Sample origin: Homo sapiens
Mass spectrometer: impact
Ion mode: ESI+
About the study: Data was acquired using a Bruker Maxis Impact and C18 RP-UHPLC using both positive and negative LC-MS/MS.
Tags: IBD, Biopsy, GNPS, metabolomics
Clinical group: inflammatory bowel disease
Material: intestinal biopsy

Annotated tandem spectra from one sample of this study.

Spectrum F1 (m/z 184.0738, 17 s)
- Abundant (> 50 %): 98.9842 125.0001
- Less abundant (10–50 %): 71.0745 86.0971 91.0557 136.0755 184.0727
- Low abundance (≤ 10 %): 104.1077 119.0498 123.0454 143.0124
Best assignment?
C5H14NO4P, [M+H]+: Phosphocholine or an isomer (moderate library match). C[N+](C)(C)CCOP(=O)([O-])O. Belongs to Organic nitrogen compounds / Organonitrogen compounds.
Annotated peaks: 184.0727: C5H15NO4P+ (precursor) | 125.0001: C2H6O4P+ (C3H9N lost) | 104.1077: C5H14NO+ (HPO3 lost) | 98.9842: H4O4P+ (C5H11N lost) | 86.0971: C5H12N+ (H3PO4 lost)

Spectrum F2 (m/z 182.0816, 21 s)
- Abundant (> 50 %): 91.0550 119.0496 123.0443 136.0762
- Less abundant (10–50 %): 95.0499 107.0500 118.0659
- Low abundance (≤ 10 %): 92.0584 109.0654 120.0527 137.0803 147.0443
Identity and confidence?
Tyrosine, C9H11NO3, [M+H]+, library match (level 2). SMILES NC(Cc1ccc(O)cc1)C(=O)O. Class: Carboxylic acids and derivatives.
Annotated peaks: 147.0443: C9H7O2+ (H2O + NH3 lost) | 136.0762: C8H10NO+ tyrosine immonium | 123.0443: C7H7O2+ (C2H5NO lost) | 119.0496: C8H7O+ (CH5NO2 lost) | 118.0659: C8H8N+ (CH2O2 + H2O lost) | 109.0654: C7H9O+ (piece *Cc1ccc(O)cc1) | 107.0500: C7H7O+ hydroxybenzyl | 95.0499: C6H7O+ (piece *c1ccc(O)cc1) | 91.0550: C7H7+ benzyl/tropylium

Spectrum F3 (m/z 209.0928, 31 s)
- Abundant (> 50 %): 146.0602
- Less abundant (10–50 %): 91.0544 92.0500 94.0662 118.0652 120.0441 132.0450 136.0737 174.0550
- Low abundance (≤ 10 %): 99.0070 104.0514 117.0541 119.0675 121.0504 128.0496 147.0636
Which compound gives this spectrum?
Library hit: Kynurenine; C10H12N2O3; [M+H]+; Nc1ccccc1C(=O)CC(N)C(=O)O. Class: Organooxygen compounds.
Annotated peaks: 174.0550: C10H8NO2+ (H2O + NH3 lost) | 146.0602: C9H8NO+ (CH5NO2 lost) | 132.0450: C8H6NO+ (C2H7NO2 lost) | 128.0496: C9H6N+ (CH7NO3 lost) | 120.0441: C7H6NO+ (piece *C(=O)c1ccccc1N) | 118.0652: C8H8N+ (C2H5NO3 lost) | 117.0541: C5H9O3+ (C5H4N2 lost) | 99.0070: C4H3O3+ | 94.0662: C6H8N+ (piece *c1ccccc1N) | 92.0500: C6H6N+ (piece *c1ccccc1N) | 91.0544: C7H7+

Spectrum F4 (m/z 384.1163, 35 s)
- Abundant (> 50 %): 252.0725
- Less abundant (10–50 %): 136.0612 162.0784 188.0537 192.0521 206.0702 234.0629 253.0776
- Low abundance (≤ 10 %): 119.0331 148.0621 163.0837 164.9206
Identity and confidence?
Putatively S-N6-succinyladenosine (C14H17N5O8, [M+H]+): O=C(O)CC(Nc1ncnc2c1ncn2C1OC(CO)C(O)C1O)C(=O)O. Belongs to Nucleosides, nucleotides, and analogues / Purine nucleosides.
Annotated peaks: 234.0629: C9H8N5O3+ | 192.0521: C7H6N5O2+ | 188.0537: C5H8N4O4+• | 162.0784: C7H8N5+ | 148.0621: C6H6N5+

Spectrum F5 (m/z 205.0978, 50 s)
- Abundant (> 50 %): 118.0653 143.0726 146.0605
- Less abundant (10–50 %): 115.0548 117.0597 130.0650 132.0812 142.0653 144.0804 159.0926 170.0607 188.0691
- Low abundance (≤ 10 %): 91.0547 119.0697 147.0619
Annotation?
[M+H]+ of Tryptophan (C11H12N2O2); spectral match. NC(Cc1c[nH]c2ccccc12)C(=O)O. Compound class: Organoheterocyclic compounds > Indoles and derivatives.
Annotated peaks: 170.0607: C11H8NO+ (H2O + NH3 lost) | 159.0926: C10H11N2+ tryptophan immonium | 146.0605: C9H8NO+ (C2H5NO lost) | 143.0726: C10H9N+• | 142.0653: C10H8N+ (CH5NO2 lost) | 132.0812: C9H10N+ (piece *Cc1c[nH]c2ccccc12) | 130.0650: C9H8N+ indolylmethyl (quinolinium) | 118.0653: C8H8N+ (piece *c1c[nH]c2ccccc12) | 115.0548: C9H7+ (C2H6N2O2 lost) | 91.0547: C7H7+

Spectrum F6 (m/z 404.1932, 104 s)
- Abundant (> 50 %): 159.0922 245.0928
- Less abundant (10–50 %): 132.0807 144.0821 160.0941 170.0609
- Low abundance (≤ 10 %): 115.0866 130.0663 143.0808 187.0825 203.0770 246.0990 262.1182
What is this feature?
Likely formula C19H25N5O5 ([M+H]+, ion C19H26N5O5+). Likely class: Polypeptides.
Annotated peaks: 262.1182: C13H16N3O3+ | 245.0928: C13H13N2O3+ | 187.0825: C6H11N4O3+ | 170.0609: C11H8NO+ | 159.0922: C10H11N2+ | 132.0807: C9H10N+ | 130.0663: C9H8N+ | 115.0866: C5H11N2O+
Candidates for C19H25N5O5 [M+H]+, with the chance of each: CC(N)C(=O)NC(C)C(=O)NC(Cc1c[nH]c2ccccc12)C(=O)NCC(=O)O (in silico) (0.22) | something else (0.78)

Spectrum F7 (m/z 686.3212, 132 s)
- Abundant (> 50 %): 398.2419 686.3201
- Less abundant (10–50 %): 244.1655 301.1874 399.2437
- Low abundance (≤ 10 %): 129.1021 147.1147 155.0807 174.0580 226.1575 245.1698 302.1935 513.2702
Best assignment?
Likely formula C29H47N7O10S ([M+H]+, ion C29H48N7O10S+). Likely class: Polypeptides.
Annotated peaks: 686.3201: C29H48N7O10S+ (precursor) | 398.2419: C18H32N5O5+ | 301.1874: C13H25N4O4+ | 244.1655: C11H22N3O3+ | 174.0580: C7H12NO2S+ | 129.1021: C6H13N2O+
Candidates for C29H47N7O10S [M+H]+, with the chance of each: CSCCC(NC(C)=O)C(=O)NC(CC(=O)O)C(=O)N1CCCC1C(=O)NCC(=O)N1CCCC1C(=O)NC(CCCCN)C(=O)O (in silico) (0.21) | something else (0.79)

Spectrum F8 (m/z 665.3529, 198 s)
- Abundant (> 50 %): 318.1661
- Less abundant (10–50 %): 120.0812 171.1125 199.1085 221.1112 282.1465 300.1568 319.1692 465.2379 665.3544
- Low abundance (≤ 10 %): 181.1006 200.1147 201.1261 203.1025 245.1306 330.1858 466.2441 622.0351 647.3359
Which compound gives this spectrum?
Likely formula C31H48N6O10 ([M+H]+, ion C31H49N6O10+). Likely class: Polypeptides.
Annotated peaks: 665.3544: C31H49N6O10+ (precursor) | 465.2379: C24H35NO8+• | 330.1858: C23H24NO+ | 318.1661: C13H24N3O6+ | 300.1568: C13H22N3O5+ | 282.1465: C13H20N3O4+ | 203.1025: C8H15N2O4+ | 199.1085: C9H15N2O3+ | 171.1125: C8H15N2O2+ | 120.0812: C8H10N+

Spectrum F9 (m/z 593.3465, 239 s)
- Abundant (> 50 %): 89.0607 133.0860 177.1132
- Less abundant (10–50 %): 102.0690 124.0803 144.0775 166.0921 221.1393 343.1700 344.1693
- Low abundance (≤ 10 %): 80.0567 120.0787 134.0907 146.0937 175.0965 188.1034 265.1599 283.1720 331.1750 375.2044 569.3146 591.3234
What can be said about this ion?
Unassigned.

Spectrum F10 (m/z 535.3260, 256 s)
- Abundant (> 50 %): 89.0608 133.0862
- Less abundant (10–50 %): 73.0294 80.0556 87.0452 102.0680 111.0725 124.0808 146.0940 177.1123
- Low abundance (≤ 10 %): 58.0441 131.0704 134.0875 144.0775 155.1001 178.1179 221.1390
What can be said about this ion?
Not annotated.

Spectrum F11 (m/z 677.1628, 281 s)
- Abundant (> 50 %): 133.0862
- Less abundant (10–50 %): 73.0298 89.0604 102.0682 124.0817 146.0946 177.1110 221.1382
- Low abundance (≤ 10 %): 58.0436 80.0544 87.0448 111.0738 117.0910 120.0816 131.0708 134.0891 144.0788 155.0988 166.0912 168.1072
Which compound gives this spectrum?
Formula C23H26F2N8O14 ([M+H]+), rings plus double bonds: 14. No structure assigned.
Annotated peaks: 117.0910: C6H13O2+ | 111.0738: C3H9F2N2+ | 89.0604: C4H9O2+ | 87.0448: C4H7O2+

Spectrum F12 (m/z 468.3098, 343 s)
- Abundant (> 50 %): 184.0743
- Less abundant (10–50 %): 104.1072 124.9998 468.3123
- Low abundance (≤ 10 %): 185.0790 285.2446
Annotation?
Fragments are those of a lysophosphatidylcholine. Mass fits LPC 14:0, C22H46NO7P, as [M+H]+.
Annotated peaks: 468.3123: C22H47NO7P+ (precursor) | 184.0743: C5H15NO4P+ | 124.9998: C2H6O4P+ | 104.1072: C5H14NO+

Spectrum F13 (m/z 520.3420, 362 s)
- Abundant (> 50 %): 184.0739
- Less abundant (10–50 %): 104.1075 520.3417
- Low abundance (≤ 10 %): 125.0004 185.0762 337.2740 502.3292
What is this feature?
Fragments are those of a lysophosphatidylcholine. Mass fits LPC 18:2, C26H50NO7P, as [M+H]+.
Annotated peaks: 520.3417: C26H51NO7P+ (precursor) | 502.3292: C26H49NO6P+ (H2O lost) | 337.2740: C21H37O3+ | 184.0739: C5H15NO4P+ | 125.0004: C2H6O4P+ | 104.1075: C5H14NO+

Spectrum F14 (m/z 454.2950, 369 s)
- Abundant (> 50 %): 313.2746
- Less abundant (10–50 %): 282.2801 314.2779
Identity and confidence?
[M+H]+ of LPE 16:0, C21H44NO7P (rule-based lipid annotation).
Annotated peaks: 313.2746: C19H37O3+ | 282.2801: C18H36NO+

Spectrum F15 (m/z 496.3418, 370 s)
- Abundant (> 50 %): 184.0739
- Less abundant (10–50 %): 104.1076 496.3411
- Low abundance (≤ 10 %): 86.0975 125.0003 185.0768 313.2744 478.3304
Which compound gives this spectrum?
Level 3: LPC 16:0 | C24H50NO7P | [M+H]+. The spectrum gives chain length, not branching or attachment site.
Annotated peaks: 496.3411: C24H51NO7P+ (precursor) | 478.3304: C24H49NO6P+ (H2O lost) | 313.2744: C19H37O3+ | 184.0739: C5H15NO4P+ | 125.0003: C2H6O4P+ | 104.1076: C5H14NO+ | 86.0975: C5H12N+

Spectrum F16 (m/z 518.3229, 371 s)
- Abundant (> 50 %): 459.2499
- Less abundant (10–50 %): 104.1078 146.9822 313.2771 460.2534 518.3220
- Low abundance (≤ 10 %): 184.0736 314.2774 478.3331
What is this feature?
[M+Na]+ of LPC 16:0, C24H50NO7P.
Annotated peaks: 518.3220: C24H50NNaO7P+ (precursor) | 459.2499: C21H41NaO7P+ (C3H9N lost) | 313.2771: C22H35N+• | 146.9822: C2H5NaO4P+ | 104.1078: C5H14NO+

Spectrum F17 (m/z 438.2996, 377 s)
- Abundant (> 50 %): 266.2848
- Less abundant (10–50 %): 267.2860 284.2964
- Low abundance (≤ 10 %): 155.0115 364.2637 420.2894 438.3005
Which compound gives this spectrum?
LPE O-16:1, C21H44NO6P, [M+H]+ (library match). Belongs to ether lysophosphatidylethanolamine.
Annotated peaks: 438.3005: C21H45NO6P+ (precursor) | 420.2894: C21H43NO5P+ (H2O lost) | 284.2964: C18H38NO+ | 266.2848: C18H36N+ | 155.0115: C3H8O5P+

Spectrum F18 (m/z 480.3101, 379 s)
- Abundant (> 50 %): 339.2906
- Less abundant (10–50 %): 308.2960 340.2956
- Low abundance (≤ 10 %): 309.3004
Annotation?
Lipid: LPE 18:1 (C23H46NO7P, [M+H]+). Double-bond position and branching are not determined.
Annotated peaks: 339.2906: C21H39O3+ | 308.2960: C20H38NO+

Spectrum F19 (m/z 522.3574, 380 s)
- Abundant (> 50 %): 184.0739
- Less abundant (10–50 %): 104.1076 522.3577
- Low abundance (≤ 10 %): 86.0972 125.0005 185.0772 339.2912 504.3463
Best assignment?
LPC 18:1, C26H52NO7P, [M+H]+; lysophosphatidylcholine by its class-specific fragments.
Annotated peaks: 522.3577: C26H53NO7P+ (precursor) | 504.3463: C26H51NO6P+ (H2O lost) | 339.2912: C21H39O3+ | 184.0739: C5H15NO4P+ | 125.0005: C2H6O4P+ | 104.1076: C5H14NO+ | 86.0972: C5H12N+

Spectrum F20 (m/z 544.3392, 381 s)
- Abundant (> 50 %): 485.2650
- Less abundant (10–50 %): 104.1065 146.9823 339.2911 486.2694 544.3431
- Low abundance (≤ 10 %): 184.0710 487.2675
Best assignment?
Likely formula C26H52NO7P ([M+Na]+, ion C26H52NNaO7P+). Likely class: Glycerophospholipids.
Annotated peaks: 544.3431: C26H52NNaO7P+ (precursor) | 485.2650: C23H43NaO7P+ (C3H9N lost) | 339.2911: C21H39O3+ | 146.9823: C2H5NaO4P+ | 104.1065: C5H14NO+

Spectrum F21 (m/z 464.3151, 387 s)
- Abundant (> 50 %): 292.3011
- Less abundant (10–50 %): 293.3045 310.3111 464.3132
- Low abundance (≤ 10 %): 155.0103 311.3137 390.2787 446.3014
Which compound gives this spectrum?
Likely formula C23H46NO6P ([M+H]+, ion C23H47NO6P+). Likely class: Glycerophospholipids.
Annotated peaks: 464.3132: C23H47NO6P+ (precursor) | 390.2787: C20H41NO4P+ (C3H6O2 lost) | 310.3111: C20H40NO+ | 292.3011: C20H38N+ | 155.0103: C3H8O5P+
Candidates for C23H46NO6P [M+H]+, with the chance of each: CCCCCC=CCC=CCCCCCCCCNCCOP(=O)(O)OCC(O)CO (in silico) (0.14) | something else (0.86)

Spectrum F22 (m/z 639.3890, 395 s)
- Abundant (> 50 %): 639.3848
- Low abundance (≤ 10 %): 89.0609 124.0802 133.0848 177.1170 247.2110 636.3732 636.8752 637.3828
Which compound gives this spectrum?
No confident match or formula.

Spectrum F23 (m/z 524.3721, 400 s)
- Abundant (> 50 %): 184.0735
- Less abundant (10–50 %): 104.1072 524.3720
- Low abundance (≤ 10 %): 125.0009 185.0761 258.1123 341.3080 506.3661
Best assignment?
lysophosphatidylcholine; LPC 18:0; C26H54NO7P; [M+H]+.
Annotated peaks: 524.3720: C26H55NO7P+ (precursor) | 184.0735: C5H15NO4P+ | 125.0009: C2H6O4P+ | 104.1072: C5H14NO+

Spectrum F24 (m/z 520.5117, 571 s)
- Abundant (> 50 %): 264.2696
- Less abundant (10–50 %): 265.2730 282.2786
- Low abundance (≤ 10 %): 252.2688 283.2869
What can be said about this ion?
Level 3: Cer 18:1;O2/16:0 | C34H67NO3 | [M+H-H2O]+.
Annotated peaks: 264.2696: C18H34N+ | 252.2688: C17H34N+

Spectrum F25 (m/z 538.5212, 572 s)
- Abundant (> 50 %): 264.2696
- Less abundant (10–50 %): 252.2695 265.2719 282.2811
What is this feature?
ceramide; Cer 18:1;O2/16:0; C34H67NO3; [M+H]+.
Annotated peaks: 282.2811: C18H36NO+ | 264.2696: C18H34N+ | 252.2695: C17H34N+

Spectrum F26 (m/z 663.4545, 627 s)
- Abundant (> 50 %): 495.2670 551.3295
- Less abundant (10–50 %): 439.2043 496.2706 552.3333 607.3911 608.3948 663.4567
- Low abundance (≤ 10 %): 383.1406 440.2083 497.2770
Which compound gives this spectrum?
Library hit: Tris(2,4-di-tert-butylphenyl)phosphate; C42H63O4P; [M+H]+; CC(C)(C)c1ccc(OP(=O)(Oc2ccc(C(C)(C)C)cc2C(C)(C)C)Oc2ccc(C(C)(C)C)cc2C(C)(C)C)c(C(C)(C)C)c1. Class: Organic phosphoric acids and derivatives.
Annotated peaks: 663.4567: C42H64O4P+ (precursor) | 607.3911: C38H56O4P+ (C4H8 lost) | 551.3295: C34H48O4P+ | 495.2670: C30H40O4P+ | 439.2043: C26H32O4P+ | 383.1406: C22H24O4P+
